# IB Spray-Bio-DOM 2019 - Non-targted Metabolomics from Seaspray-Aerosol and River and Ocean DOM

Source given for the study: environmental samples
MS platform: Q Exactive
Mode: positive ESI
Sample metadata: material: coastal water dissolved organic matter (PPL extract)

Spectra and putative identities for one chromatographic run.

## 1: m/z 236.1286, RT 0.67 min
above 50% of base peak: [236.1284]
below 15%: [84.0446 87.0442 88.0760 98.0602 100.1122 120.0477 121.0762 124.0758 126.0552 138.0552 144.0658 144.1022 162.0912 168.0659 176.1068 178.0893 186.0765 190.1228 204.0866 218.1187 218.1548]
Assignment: Ion formula C13H18NO3+; adduct and structure open.
Annotated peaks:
84.0446 = C4H6NO+ (loss of C9H12O2)
87.0442 = C4H7O2+ (loss of C9H11NO)
88.0760 = C4H10NO+ (loss of C9H8O2)
98.0602 = C5H8NO+ (loss of C8H10O2)
100.1122 = C6H14N+ (loss of C7H4O3)
124.0758 = C7H10NO+ (loss of C6H8O2)
126.0552 = C6H8NO2+ (loss of C7H10O)
138.0552 = C7H8NO2+ (loss of C6H10O)
144.0658 = C6H10NO3+ (loss of C7H8)
144.1022 = C7H14NO2+ (loss of C6H4O)
162.0912 = C10H12NO+ (loss of C3H6O2)
168.0659 = C8H10NO3+ (loss of C5H8)
176.1068 = C11H14NO+ (loss of C2H4O2)
190.1228 = C12H16NO+ (loss of CH2O2)
218.1187 = C13H16NO2+ (loss of H2O)
236.1284 = C13H18NO3+ (precursor)

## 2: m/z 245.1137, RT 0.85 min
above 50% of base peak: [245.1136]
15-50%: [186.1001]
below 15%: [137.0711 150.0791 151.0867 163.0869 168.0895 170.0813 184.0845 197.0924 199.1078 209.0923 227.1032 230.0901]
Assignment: Ion formula C10H17N2O5+; adduct and structure open. Likely class: Carboxylic acids and derivatives.
Annotated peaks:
137.0711 = C7H9N2O+ (loss of C3H8O4)
151.0867 = C8H11N2O+ (loss of C2H6O4)
197.0924 = C9H13N2O3+ (loss of CH4O2)
199.1078 = C9H15N2O3+ (loss of CH2O2)
209.0923 = C10H13N2O3+ (loss of 2 H2O)
227.1032 = C10H15N2O4+ (loss of H2O)
230.0901 = C9H14N2O5+•
245.1136 = C10H17N2O5+ (precursor)

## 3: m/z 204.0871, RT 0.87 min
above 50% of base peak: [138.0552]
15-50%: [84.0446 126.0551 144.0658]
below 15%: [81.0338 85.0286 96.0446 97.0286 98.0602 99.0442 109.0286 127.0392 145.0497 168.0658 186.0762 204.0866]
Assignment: Ion formula C8H14NO5+; adduct and structure open. Likely class: Organooxygen compounds. May be an in-source fragment.
Annotated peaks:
84.0446 = C4H6NO+ (loss of C4H8O4)
85.0286 = C4H5O2+ (loss of C4H9NO3)
96.0446 = C5H6NO+ (loss of C3H8O4)
97.0286 = C5H5O2+ (loss of C3H9NO3)
98.0602 = C5H8NO+ (loss of C3H6O4)
109.0286 = C6H5O2+ (loss of C2H9NO3)
126.0551 = C6H8NO2+ (loss of C2H6O3)
127.0392 = C6H7O3+ (loss of C2H7NO2)
138.0552 = C7H8NO2+ (loss of CH6O3)
144.0658 = C6H10NO3+ (loss of C2H4O2)
168.0658 = C8H10NO3+ (loss of 2 H2O)
186.0762 = C8H12NO4+ (loss of H2O)
204.0866 = C8H14NO5+ (precursor)

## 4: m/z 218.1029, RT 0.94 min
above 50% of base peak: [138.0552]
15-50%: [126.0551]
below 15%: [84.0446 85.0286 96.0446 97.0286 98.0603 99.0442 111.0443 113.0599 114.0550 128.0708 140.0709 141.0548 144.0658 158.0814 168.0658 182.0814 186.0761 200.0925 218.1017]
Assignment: Ion formula C9H16NO5+; adduct and structure open. Likely class: Organooxygen compounds.
Annotated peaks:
84.0446 = C4H6NO+ (loss of C5H10O4)
85.0286 = C4H5O2+ (loss of C5H11NO3)
96.0446 = C5H6NO+ (loss of C4H10O4)
98.0603 = C5H8NO+ (loss of C4H8O4)
126.0551 = C6H8NO2+ (loss of C3H8O3)
138.0552 = C7H8NO2+ (loss of C2H8O3)
140.0709 = C7H10NO2+ (loss of C2H6O3)
144.0658 = C6H10NO3+ (loss of C3H6O2)
158.0814 = C7H12NO3+ (loss of C2H4O2)
168.0658 = C8H10NO3+ (loss of CH6O2)
218.1017 = C9H16NO5+ (precursor)

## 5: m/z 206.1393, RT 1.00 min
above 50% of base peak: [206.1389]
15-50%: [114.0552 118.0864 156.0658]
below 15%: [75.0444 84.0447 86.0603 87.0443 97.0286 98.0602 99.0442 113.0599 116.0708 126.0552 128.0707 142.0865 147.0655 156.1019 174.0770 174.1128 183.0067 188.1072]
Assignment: Ion formula C9H20NO4+; adduct and structure open.
Annotated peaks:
75.0444 = C3H7O2+ (loss of C6H13NO2)
84.0447 = C4H6NO+ (loss of C5H14O3)
86.0603 = C4H8NO+ (loss of C5H12O3)
87.0443 = C4H7O2+ (loss of C5H13NO2)
97.0286 = C5H5O2+ (loss of C4H15NO2)
98.0602 = C5H8NO+ (loss of C4H12O3)
99.0442 = C5H7O2+ (loss of C4H13NO2)
113.0599 = C6H9O2+ (loss of C3H11NO2)
116.0708 = C5H10NO2+ (loss of C4H10O2)
118.0864 = C5H12NO2+ (loss of C4H8O2)
126.0552 = C6H8NO2+ (loss of C3H12O2)
128.0707 = C6H10NO2+ (loss of C3H10O2)
142.0865 = C7H12NO2+ (loss of C2H8O2)
147.0655 = C6H11O4+ (loss of C3H9N)
156.1019 = C8H14NO2+ (loss of CH6O2)
174.1128 = C8H16NO3+ (loss of CH4O)
206.1389 = C9H20NO4+ (precursor)

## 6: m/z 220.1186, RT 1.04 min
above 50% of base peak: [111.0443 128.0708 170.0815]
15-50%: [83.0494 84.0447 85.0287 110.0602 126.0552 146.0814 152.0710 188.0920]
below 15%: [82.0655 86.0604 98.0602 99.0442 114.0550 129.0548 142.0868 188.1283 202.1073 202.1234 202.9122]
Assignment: Likely formula C9H17NO5 ([M+H]+, ion C9H18NO5+). Likely class: Organooxygen compounds.
Annotated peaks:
82.0655 = C5H8N+ (loss of C4H10O5)
83.0494 = C5H7O+ (loss of C4H11NO4)
84.0447 = C4H6NO+ (loss of C5H12O4)
85.0287 = C4H5O2+ (loss of C5H13NO3)
86.0604 = C4H8NO+ (loss of C5H10O4)
98.0602 = C5H8NO+ (loss of C4H10O4)
99.0442 = C5H7O2+ (loss of C4H11NO3)
110.0602 = C6H8NO+ (loss of C3H10O4)
111.0443 = C6H7O2+ (loss of C3H11NO3)
114.0550 = C5H8NO2+ (loss of C4H10O3)
126.0552 = C6H8NO2+ (loss of C3H10O3)
128.0708 = C6H10NO2+ (loss of C3H8O3)
129.0548 = C6H9O3+ (loss of C3H9NO2)
142.0868 = C7H12NO2+ (loss of C2H6O3)
146.0814 = C6H12NO3+ (loss of C3H6O2)
152.0710 = C8H10NO2+ (loss of CH8O3)
170.0815 = C8H12NO3+ (loss of CH6O2)
188.0920 = C8H14NO4+ (loss of CH4O)
202.1073 = C9H16NO4+ (loss of H2O)

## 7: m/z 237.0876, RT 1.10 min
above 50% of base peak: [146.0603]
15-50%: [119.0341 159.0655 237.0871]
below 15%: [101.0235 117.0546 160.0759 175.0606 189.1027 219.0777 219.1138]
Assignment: Ion formula C11H13N2O4+; adduct and structure open.
Candidates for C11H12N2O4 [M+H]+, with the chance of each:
13% 3-(3-hydroxy-2-oxo-2,3-dihydro-1H-indol-3-yl)-alanine, NC(CC1(O)C(=O)Nc2ccccc21)C(=O)O
87% something else
Annotated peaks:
101.0235 = C4H5O3+ (loss of C7H8N2O)
119.0341 = C4H7O4+ (loss of C7H6N2)
146.0603 = C9H8NO+ (loss of C2H5NO3)
159.0655 = C7H11O4+ (loss of C4H2N2)
160.0759 = C10H10NO+ (loss of CH3NO3)
219.0777 = C11H11N2O3+ (loss of H2O)
237.0871 = C11H13N2O4+ (precursor)

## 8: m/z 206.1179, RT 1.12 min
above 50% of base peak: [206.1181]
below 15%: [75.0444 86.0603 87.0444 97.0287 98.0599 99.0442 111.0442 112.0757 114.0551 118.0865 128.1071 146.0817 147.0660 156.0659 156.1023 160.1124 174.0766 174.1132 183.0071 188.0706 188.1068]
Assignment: Ion formula C12H16NO2+; adduct and structure open.
Annotated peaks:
75.0444 = C3H7O2+ (loss of C9H9N)
86.0603 = C4H8NO+ (loss of C8H8O)
87.0444 = C4H7O2+ (loss of C8H9N)
97.0287 = C5H5O2+ (loss of C7H11N)
98.0599 = C5H8NO+ (loss of C7H8O)
99.0442 = C5H7O2+ (loss of C7H9N)
111.0442 = C6H7O2+ (loss of C6H9N)
112.0757 = C6H10NO+ (loss of C6H6O)
114.0551 = C5H8NO2+ (loss of C7H8)
118.0865 = C5H12NO2+ (loss of C7H4)
156.1023 = C8H14NO2+ (loss of C4H2)
160.1124 = C11H14N+ (loss of CH2O2)
188.1068 = C12H14NO+ (loss of H2O)
206.1181 = C12H16NO2+ (precursor)

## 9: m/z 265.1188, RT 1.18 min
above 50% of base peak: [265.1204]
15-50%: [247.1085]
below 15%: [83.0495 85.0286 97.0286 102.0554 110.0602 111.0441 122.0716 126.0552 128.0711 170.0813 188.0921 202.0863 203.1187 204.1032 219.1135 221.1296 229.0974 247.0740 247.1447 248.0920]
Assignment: No annotation.

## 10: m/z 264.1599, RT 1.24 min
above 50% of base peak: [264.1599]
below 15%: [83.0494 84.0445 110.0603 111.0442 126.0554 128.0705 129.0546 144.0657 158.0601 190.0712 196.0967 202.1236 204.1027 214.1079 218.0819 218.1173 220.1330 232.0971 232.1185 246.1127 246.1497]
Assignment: Ion formula C15H22NO3+; adduct and structure open.
Annotated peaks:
83.0494 = C5H7O+ (loss of C10H15NO2)
84.0445 = C4H6NO+ (loss of C11H16O2)
110.0603 = C6H8NO+ (loss of C9H14O2)
111.0442 = C6H7O2+ (loss of C9H15NO)
126.0554 = C6H8NO2+ (loss of C9H14O)
128.0705 = C6H10NO2+ (loss of C9H12O)
129.0546 = C6H9O3+ (loss of C9H13N)
144.0657 = C6H10NO3+ (loss of C9H12)
196.0967 = C10H14NO3+ (loss of C5H8)
202.1236 = C13H16NO+ (loss of C2H6O2)
204.1027 = C12H14NO2+ (loss of C3H8O)
218.1173 = C13H16NO2+ (loss of C2H6O)
220.1330 = C13H18NO2+ (loss of C2H4O)
246.1497 = C15H20NO2+ (loss of H2O)
264.1599 = C15H22NO3+ (precursor)

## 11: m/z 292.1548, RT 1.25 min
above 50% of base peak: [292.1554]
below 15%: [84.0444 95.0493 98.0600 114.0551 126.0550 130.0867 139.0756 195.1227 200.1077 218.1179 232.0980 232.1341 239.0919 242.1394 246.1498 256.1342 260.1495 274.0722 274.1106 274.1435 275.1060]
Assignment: Ion formula C16H22NO4+; adduct and structure open.
Candidates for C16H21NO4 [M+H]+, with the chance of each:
32% 4-cyano-4-(3,4-dimethoxyphenyl)-5-methylhexanoic acid, COc1ccc(C(C#N)(CCC(=O)O)C(C)C)cc1OC
68% something else
Annotated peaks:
84.0444 = C4H6NO+
95.0493 = C6H7O+ (loss of C10H15NO3)
98.0600 = C5H8NO+ (loss of C11H14O3)
114.0551 = C5H8NO2+ (loss of C11H14O2)
126.0550 = C6H8NO2+ (loss of C10H14O2)
130.0867 = C6H12NO2+ (loss of C10H10O2)
139.0756 = C8H11O2+ (loss of C8H11NO2)
200.1077 = C13H14NO+ (loss of C3H8O3)
218.1179 = C13H16NO2+ (loss of C3H6O2)
232.0980 = C13H14NO3+ (loss of C3H8O)
232.1341 = C14H18NO2+ (loss of C2H4O2)
242.1394 = C12H20NO4+ (loss of C4H2)
246.1498 = C15H20NO2+ (loss of CH2O2)
256.1342 = C16H18NO2+ (loss of 2 H2O)
274.1435 = C16H20NO3+ (loss of H2O)
292.1554 = C16H22NO4+ (precursor)

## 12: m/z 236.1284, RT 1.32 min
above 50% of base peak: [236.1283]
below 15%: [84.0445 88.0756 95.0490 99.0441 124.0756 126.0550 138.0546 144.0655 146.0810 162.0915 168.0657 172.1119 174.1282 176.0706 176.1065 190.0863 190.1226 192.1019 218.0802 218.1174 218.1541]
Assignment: Ion formula C13H18NO3+; adduct and structure open.
Annotated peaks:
84.0445 = C4H6NO+ (loss of C9H12O2)
88.0756 = C4H10NO+ (loss of C9H8O2)
95.0490 = C6H7O+ (loss of C7H11NO2)
99.0441 = C5H7O2+ (loss of C8H11NO)
124.0756 = C7H10NO+ (loss of C6H8O2)
126.0550 = C6H8NO2+ (loss of C7H10O)
138.0546 = C7H8NO2+ (loss of C6H10O)
144.0655 = C6H10NO3+ (loss of C7H8)
146.0810 = C6H12NO3+ (loss of C7H6)
162.0915 = C10H12NO+ (loss of C3H6O2)
168.0657 = C8H10NO3+ (loss of C5H8)
172.1119 = C12H14N+ (loss of CH2O2 + H2O)
174.1282 = C12H16N+ (loss of CH2O3)
176.0706 = C10H10NO2+ (loss of C3H8O)
176.1065 = C11H14NO+ (loss of C2H4O2)
190.0863 = C11H12NO2+ (loss of C2H6O)
190.1226 = C12H16NO+ (loss of CH2O2)
192.1019 = C11H14NO2+ (loss of C2H4O)
218.1174 = C13H16NO2+ (loss of H2O)
236.1283 = C13H18NO3+ (precursor)

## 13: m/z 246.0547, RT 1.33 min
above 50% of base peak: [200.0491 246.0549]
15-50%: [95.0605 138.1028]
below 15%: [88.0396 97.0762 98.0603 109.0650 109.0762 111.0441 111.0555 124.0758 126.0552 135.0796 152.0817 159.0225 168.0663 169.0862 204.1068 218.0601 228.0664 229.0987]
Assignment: Tentative composition C8H12N3O4S+.
Annotated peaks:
95.0605 = C5H7N2+ (loss of C3H5NO4S)
97.0762 = C5H9N2+ (loss of C3H3NO4S)
98.0603 = C5H8NO+ (loss of C3H4N2O3S)
109.0650 = C7H9O+ (loss of CH3N3O3S)
109.0762 = C6H9N2+ (loss of C2H3NO4S)
111.0441 = C6H7O2+ (loss of C2H5N3O2S)
111.0555 = C5H7N2O+ (loss of C3H5NO3S)
124.0758 = C7H10NO+ (loss of CH2N2O3S)
126.0552 = C6H8NO2+ (loss of C2H4N2O2S)
138.1028 = C7H12N3+ (loss of CO4S)
152.0817 = C7H10N3O+ (loss of CH2O3S)
159.0225 = C5H7N2O2S+ (loss of C3H5NO2)
168.0663 = C8H10NO3+ (loss of H2N2OS)
200.0491 = C7H10N3O2S+ (loss of CH2O2)
218.0601 = C7H12N3O3S+ (loss of CO)
246.0549 = C8H12N3O4S+ (precursor)

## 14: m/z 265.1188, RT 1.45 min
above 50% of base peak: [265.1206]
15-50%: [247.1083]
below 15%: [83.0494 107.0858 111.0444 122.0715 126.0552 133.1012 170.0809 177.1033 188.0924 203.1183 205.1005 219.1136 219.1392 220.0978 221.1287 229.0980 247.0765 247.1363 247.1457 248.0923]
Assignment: Unassigned.

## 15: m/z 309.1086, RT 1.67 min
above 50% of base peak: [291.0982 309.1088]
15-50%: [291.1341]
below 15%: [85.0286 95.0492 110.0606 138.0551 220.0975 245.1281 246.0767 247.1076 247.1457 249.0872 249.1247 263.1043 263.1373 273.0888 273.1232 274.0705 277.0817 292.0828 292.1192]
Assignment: Ion formula C14H17N2O6+; adduct and structure open.
Annotated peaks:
85.0286 = C4H5O2+
95.0492 = C6H7O+
110.0606 = C6H8NO+ (loss of C8H9NO5)
138.0551 = C7H8NO2+ (loss of C7H9NO4)
220.0975 = C12H14NO3+ (loss of C2H3NO3)
246.0767 = C13H12NO4+ (loss of CH5NO2)
247.1076 = C13H15N2O3+ (loss of CH2O3)
249.0872 = C12H13N2O4+ (loss of C2H4O2)
274.0705 = C14H12NO5+ (loss of H2O + NH3)
277.0817 = C13H13N2O5+ (loss of CH4O)
291.0982 = C14H15N2O5+ (loss of H2O)
292.0828 = C14H14NO6+ (loss of NH3)
309.1088 = C14H17N2O6+ (precursor)

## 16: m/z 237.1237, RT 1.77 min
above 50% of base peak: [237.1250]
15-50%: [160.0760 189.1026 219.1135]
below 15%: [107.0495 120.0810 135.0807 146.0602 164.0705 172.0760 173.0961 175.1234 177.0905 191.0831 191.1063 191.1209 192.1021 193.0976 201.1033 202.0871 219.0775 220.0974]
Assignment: Ion formula C12H17N2O3+; adduct and structure open.
Annotated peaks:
107.0495 = C7H7O+ (loss of C5H10N2O2)
120.0810 = C8H10N+ (loss of C4H7NO3)
135.0807 = C9H11O+ (loss of C3H6N2O2)
146.0602 = C9H8NO+ (loss of C3H9NO2)
160.0760 = C10H10NO+ (loss of C2H7NO2)
164.0705 = C9H10NO2+ (loss of C3H7NO)
172.0760 = C11H10NO+ (loss of CH7NO2)
175.1234 = C11H15N2+ (loss of CH2O3)
177.0905 = C11H13O2+ (loss of CH4N2O)
189.1026 = C11H13N2O+ (loss of CH4O2)
192.1021 = C11H14NO2+ (loss of CH3NO)
193.0976 = C10H13N2O2+ (loss of C2H4O)
201.1033 = C12H13N2O+ (loss of 2 H2O)
202.0871 = C12H12NO2+ (loss of H2O + NH3)
219.1135 = C12H15N2O2+ (loss of H2O)
220.0974 = C12H14NO3+ (loss of NH3)
237.1250 = C12H17N2O3+ (precursor)

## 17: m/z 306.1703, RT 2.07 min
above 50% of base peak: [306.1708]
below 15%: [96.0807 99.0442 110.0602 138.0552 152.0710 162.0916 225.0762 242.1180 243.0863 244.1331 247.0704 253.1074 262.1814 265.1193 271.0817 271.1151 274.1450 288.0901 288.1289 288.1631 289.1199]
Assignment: Ion formula C17H24NO4+; adduct and structure open.
Annotated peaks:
96.0807 = C6H10N+
99.0442 = C5H7O2+
110.0602 = C6H8NO+ (loss of C11H16O3)
138.0552 = C7H8NO2+ (loss of C10H16O2)
152.0710 = C8H10NO2+ (loss of C9H14O2)
162.0916 = C10H12NO+ (loss of C7H12O3)
242.1180 = C15H16NO2+ (loss of C2H8O2)
244.1331 = C15H18NO2+ (loss of C2H6O2)
262.1814 = C16H24NO2+ (loss of CO2)
274.1450 = C16H20NO3+ (loss of CH4O)
306.1708 = C17H24NO4+ (precursor)

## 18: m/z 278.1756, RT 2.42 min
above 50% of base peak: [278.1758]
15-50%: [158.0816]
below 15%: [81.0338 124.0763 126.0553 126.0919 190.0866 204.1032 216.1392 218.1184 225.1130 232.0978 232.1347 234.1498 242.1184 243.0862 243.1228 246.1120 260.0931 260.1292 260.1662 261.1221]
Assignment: Ion formula C16H24NO3+; adduct and structure open.
Annotated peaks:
81.0338 = C5H5O+ (loss of C11H19NO2)
124.0763 = C7H10NO+ (loss of C9H14O2)
126.0553 = C6H8NO2+ (loss of C10H16O)
126.0919 = C7H12NO+ (loss of C9H12O2)
158.0816 = C7H12NO3+ (loss of C9H12)
190.0866 = C11H12NO2+ (loss of C5H12O)
216.1392 = C14H18NO+ (loss of C2H6O2)
218.1184 = C13H16NO2+ (loss of C3H8O)
234.1498 = C14H20NO2+ (loss of C2H4O)
278.1758 = C16H24NO3+ (precursor)

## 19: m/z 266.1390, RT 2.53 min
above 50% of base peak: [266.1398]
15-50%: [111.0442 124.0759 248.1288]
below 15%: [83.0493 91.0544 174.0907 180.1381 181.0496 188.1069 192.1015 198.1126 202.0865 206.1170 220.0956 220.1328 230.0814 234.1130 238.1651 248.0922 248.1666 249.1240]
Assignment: Ion formula C14H20NO4+; adduct and structure open.
Annotated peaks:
83.0493 = C5H7O+ (loss of C9H13NO3)
91.0544 = C7H7+ (loss of C7H13NO4)
111.0442 = C6H7O2+ (loss of C8H13NO2)
124.0759 = C7H10NO+ (loss of C7H10O3)
174.0907 = C11H12NO+ (loss of C3H8O3)
180.1381 = C11H18NO+ (loss of C3H2O3)
181.0496 = C9H9O4+ (loss of C5H11N)
188.1069 = C12H14NO+ (loss of C2H6O3)
192.1015 = C11H14NO2+ (loss of C3H6O2)
198.1126 = C10H16NO3+ (loss of C4H4O)
202.0865 = C12H12NO2+ (loss of C2H8O2)
206.1170 = C12H16NO2+ (loss of C2H4O2)
220.1328 = C13H18NO2+ (loss of CH2O2)
234.1130 = C13H16NO3+ (loss of CH4O)
248.1288 = C14H18NO3+ (loss of H2O)
266.1398 = C14H20NO4+ (precursor)

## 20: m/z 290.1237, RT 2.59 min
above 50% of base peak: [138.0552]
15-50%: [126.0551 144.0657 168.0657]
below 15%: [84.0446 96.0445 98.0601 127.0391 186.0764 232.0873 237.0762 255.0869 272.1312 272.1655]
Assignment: Ion formula C12H20NO7+; adduct and structure open. Likely class: Organooxygen compounds.
Annotated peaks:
96.0445 = C5H6NO+ (loss of C7H14O6)
98.0601 = C5H8NO+ (loss of C7H12O6)
126.0551 = C6H8NO2+ (loss of C6H12O5)
138.0552 = C7H8NO2+ (loss of C5H12O5)
144.0657 = C6H10NO3+ (loss of C6H10O4)
168.0657 = C8H10NO3+ (loss of C4H10O4)
186.0764 = C8H12NO4+ (loss of C4H8O3)

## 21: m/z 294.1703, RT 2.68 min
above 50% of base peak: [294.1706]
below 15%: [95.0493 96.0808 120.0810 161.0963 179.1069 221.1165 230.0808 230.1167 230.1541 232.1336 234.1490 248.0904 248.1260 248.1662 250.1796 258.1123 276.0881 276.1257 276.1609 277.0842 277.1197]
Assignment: Ion formula C16H24NO4+; adduct and structure open.
Annotated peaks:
95.0493 = C6H7O+ (loss of C10H17NO3)
96.0808 = C6H10N+ (loss of C10H14O4)
120.0810 = C8H10N+ (loss of C8H14O4)
161.0963 = C11H13O+ (loss of C5H11NO3)
179.1069 = C11H15O2+ (loss of C5H9NO2)
230.1541 = C15H20NO+ (loss of CH2O2 + H2O)
232.1336 = C14H18NO2+ (loss of C2H6O2)
234.1490 = C14H20NO2+ (loss of C2H4O2)
250.1796 = C15H24NO2+ (loss of CO2)
276.1609 = C16H22NO3+ (loss of H2O)
294.1706 = C16H24NO4+ (precursor)

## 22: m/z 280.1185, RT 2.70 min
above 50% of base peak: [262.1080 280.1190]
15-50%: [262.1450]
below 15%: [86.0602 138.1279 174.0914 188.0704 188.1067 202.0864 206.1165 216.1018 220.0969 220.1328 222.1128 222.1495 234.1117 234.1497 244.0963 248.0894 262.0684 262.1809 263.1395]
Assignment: Ion formula C14H18NO5+; adduct and structure open.
Annotated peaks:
86.0602 = C4H8NO+ (loss of C10H10O4)
174.0914 = C11H12NO+ (loss of C3H6O4)
188.0704 = C11H10NO2+ (loss of C3H8O3)
188.1067 = C12H14NO+ (loss of C2H4O4)
202.0864 = C12H12NO2+ (loss of C2H6O3)
216.1018 = C13H14NO2+ (loss of CH2O2 + H2O)
220.0969 = C12H14NO3+ (loss of C2H4O2)
222.1128 = C12H16NO3+ (loss of C2H2O2)
244.0963 = C14H14NO3+ (loss of 2 H2O)
262.1080 = C14H16NO4+ (loss of H2O)
280.1190 = C14H18NO5+ (precursor)

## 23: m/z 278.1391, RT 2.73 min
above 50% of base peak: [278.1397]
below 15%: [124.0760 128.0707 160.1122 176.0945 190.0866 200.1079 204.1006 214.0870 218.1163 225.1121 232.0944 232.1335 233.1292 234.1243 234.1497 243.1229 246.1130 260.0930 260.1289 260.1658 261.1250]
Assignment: Ion formula C15H20NO4+; adduct and structure open.
Annotated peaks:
124.0760 = C7H10NO+ (loss of C8H10O3)
128.0707 = C6H10NO2+ (loss of C9H10O2)
160.1122 = C11H14N+ (loss of C4H6O4)
190.0866 = C11H12NO2+ (loss of C4H8O2)
200.1079 = C13H14NO+ (loss of C2H6O3)
214.0870 = C13H12NO2+ (loss of C2H8O2)
225.1121 = C12H17O4+ (loss of C3H3N)
232.1335 = C14H18NO2+ (loss of CH2O2)
234.1497 = C14H20NO2+ (loss of CO2)
246.1130 = C14H16NO3+ (loss of CH4O)
260.1289 = C15H18NO3+ (loss of H2O)
278.1397 = C15H20NO4+ (precursor)

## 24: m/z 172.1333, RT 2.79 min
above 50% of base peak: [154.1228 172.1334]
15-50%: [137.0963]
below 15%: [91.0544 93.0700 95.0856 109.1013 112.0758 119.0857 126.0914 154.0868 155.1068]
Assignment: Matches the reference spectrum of gabapentin. Formula C9H17NO2, ion [M+H]+, structure NCC1(CC(=O)O)CCCCC1. Stereochemistry is not determined. Compound class: Organic acids and derivatives / Carboxylic acids and derivatives.
Annotated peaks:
91.0544 = C7H7+ (loss of C2H11NO2)
93.0700 = C7H9+ (loss of C2H9NO2)
95.0856 = C7H11+ (loss of C2H7NO2)
109.1013 = C8H13+ (loss of CH5NO2)
119.0857 = C9H11+ (loss of 2 H2O + NH3)
137.0963 = C9H13O+ (loss of H2O + NH3)
154.1228 = C9H16NO+ (loss of H2O)
155.1068 = C9H15O2+ (loss of NH3)
172.1334 = C9H18NO2+ (precursor)

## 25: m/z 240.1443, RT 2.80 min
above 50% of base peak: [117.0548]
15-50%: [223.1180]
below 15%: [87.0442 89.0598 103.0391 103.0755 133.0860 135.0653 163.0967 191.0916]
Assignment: Ion formula C9H22NO6+; adduct and structure open. Likely class: Carboxylic acids and derivatives.
Annotated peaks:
87.0442 = C4H7O2+ (loss of C5H15NO4)
89.0598 = C4H9O2+ (loss of C5H13NO4)
103.0391 = C4H7O3+ (loss of C5H15NO3)
103.0755 = C5H11O2+ (loss of C4H11NO4)
117.0548 = C5H9O3+ (loss of C4H13NO3)
163.0967 = C7H15O4+ (loss of C2H7NO2)
223.1180 = C9H19O6+ (loss of NH3)
